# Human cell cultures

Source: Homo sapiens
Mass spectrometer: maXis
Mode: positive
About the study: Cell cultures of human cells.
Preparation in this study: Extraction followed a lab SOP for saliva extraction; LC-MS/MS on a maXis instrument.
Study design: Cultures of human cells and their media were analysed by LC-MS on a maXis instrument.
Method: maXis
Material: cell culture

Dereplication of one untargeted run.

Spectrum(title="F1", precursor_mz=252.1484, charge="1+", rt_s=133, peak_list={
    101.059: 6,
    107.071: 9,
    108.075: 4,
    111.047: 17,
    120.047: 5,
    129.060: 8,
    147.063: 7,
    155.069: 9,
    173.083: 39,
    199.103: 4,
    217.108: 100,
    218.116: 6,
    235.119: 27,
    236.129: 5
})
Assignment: Likely formula C10H18O6 ([M+NH4]+, ion C10H22NO6+).
Structure candidates for C10H18O6 [M+NH4]+, most likely first: 6-[2-(2-hydroxyethoxy)ethoxy]-6-oxohexanoic acid, O=C(O)CCCCC(=O)OCCOCCO 0.43 | bis(2-hydroxyethyl) hexanedioate, O=C(CCCCC(=O)OCCO)OCCO 0.16 | bis(2-hydroxyethyl) 2,3-dimethylbutanedioate, CC(C(=O)OCCO)C(C)C(=O)OCCO 0.04 | CC(=COCCOCCO)C(=O)OCCO 0.03 | none of these 0.34
Assigned peaks: 101.059 C5H9O2+ | 107.071 C4H11O3+ | 155.069 C8H11O3+ loss of C2H11NO3 | 173.083 C8H13O4+ loss of C2H9NO2 | 217.108 C10H17O5+ loss of H2O + NH3 | 235.119 C10H19O6+ loss of NH3

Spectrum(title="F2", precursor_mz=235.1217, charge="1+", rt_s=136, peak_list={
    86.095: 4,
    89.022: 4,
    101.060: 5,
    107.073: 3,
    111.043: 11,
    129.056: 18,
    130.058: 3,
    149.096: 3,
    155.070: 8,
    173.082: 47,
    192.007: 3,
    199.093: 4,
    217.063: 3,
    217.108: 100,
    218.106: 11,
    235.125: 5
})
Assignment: Likely formula C10H18O6 ([M+H]+, ion C10H19O6+).
Structure candidates for C10H18O6 [M+H]+, most likely first: 6-[2-(2-hydroxyethoxy)ethoxy]-6-oxohexanoic acid, O=C(O)CCCCC(=O)OCCOCCO 0.53 | bis(2-hydroxyethyl) hexanedioate, O=C(CCCCC(=O)OCCO)OCCO 0.18 | none of these 0.29
Assigned peaks: 101.060 C5H9O2+ | 129.056 C6H9O3+ | 155.070 C8H11O3+ loss of C2H8O3 | 173.082 C8H13O4+ loss of C2H6O2 | 217.108 C10H17O5+ loss of H2O

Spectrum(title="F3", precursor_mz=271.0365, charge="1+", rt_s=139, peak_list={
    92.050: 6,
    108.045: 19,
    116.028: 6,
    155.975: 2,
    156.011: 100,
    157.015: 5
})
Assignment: C9H10N4O2S2, seen as [M+H]+; assigned to sulfamethizole, Cc1nnc(NS(=O)(=O)c2ccc(N)cc2)s1. Likely class: Benzene and substituted derivatives.
Structure candidates for C9H10N4O2S2 [M+H]+, most likely first: sulfamethizole, Cc1nnc(NS(=O)(=O)c2ccc(N)cc2)s1 0.94 | none of these 0.06
Assigned peaks: 92.050 C6H6N+ | 108.045 C6H6NO+ | 116.028 C3H6N3S+

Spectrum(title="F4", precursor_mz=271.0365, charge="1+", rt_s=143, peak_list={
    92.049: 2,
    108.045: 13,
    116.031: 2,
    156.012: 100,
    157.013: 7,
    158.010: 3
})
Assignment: C9H10N4O2S2, seen as [M+H]+; assigned to sulfamethizole, Cc1nnc(NS(=O)(=O)c2ccc(N)cc2)s1. Likely class: Benzene and substituted derivatives.
Structure candidates for C9H10N4O2S2 [M+H]+, most likely first: sulfamethizole, Cc1nnc(NS(=O)(=O)c2ccc(N)cc2)s1 0.94 | none of these 0.06
Assigned peaks: 108.045 C6H6NO+ | 156.012 C6H6NO2S+

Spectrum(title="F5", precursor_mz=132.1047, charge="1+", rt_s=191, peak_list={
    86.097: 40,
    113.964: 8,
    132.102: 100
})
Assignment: Likely formula C6H13NO2 ([M+H]+, ion C6H14NO2+). Likely class: Carboxylic acids and derivatives.
Structure candidates for C6H13NO2 [M+H]+, most likely first: Leucine, CC(C)CC(N)C(=O)O 0.25 | Isoleucine, CCC(C)C(N)C(=O)O 0.11 | none of these 0.64
Assigned peaks: 86.097 C5H12N+ loss of CH2O2 | 132.102 C6H14NO2+ precursor

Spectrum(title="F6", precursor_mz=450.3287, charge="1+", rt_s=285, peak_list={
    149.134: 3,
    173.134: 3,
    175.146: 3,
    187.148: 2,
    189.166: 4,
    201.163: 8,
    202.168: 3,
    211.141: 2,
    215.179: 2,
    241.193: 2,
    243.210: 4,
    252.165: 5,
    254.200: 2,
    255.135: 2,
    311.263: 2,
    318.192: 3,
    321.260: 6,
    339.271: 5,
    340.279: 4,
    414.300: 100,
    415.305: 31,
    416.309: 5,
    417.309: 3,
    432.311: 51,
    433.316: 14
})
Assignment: [M+H]+ of C26H43NO5: Glycoursodeoxycholic acid, CC(CCC(=O)NCC(=O)O)C1CCC2C3C(O)CC4CC(O)CCC4(C)C3CCC12C, or an isomer much like it. Likely class: Steroids and steroid derivatives.
Assigned peaks: 189.166 C14H21+ | 201.163 C15H21+ | 321.260 C24H33+ | 339.271 C24H35O+ | 414.300 C26H40NO3+ loss of 2 H2O | 432.311 C26H42NO4+ loss of H2O

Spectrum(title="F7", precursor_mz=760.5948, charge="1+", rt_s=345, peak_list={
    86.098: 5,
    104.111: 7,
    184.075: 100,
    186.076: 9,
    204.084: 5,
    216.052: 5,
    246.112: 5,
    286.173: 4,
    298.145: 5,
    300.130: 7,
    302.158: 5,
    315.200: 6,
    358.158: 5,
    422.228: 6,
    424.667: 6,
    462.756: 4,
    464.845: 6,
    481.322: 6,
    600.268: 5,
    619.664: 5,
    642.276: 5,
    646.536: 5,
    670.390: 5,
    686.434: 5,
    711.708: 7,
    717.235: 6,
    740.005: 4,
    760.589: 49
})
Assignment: PC 34:1, C42H82NO8P, [M+H]+; phosphatidylcholine by its class-specific fragments.
Assigned peaks: 86.098 C5H12N+ | 204.084 C15H10N+ | 422.228 C19H37NO7P+ | 646.536 C40H73NO3P+ | 760.589 C42H83NO8P+ precursor

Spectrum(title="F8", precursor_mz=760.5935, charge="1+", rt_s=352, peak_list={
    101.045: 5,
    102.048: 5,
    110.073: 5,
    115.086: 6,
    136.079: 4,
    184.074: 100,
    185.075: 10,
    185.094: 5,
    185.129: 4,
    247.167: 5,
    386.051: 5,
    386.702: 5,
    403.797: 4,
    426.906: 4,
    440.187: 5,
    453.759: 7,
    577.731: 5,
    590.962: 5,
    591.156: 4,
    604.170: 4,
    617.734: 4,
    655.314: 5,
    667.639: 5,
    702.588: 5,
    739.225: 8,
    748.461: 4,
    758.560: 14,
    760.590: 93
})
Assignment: [M+H]+ of PC 34:1, C42H82NO8P (rule-based lipid annotation).
Assigned peaks: 184.074 C5H15NO4P+ | 185.094 C6H18O4P+ | 760.590 C42H83NO8P+ precursor
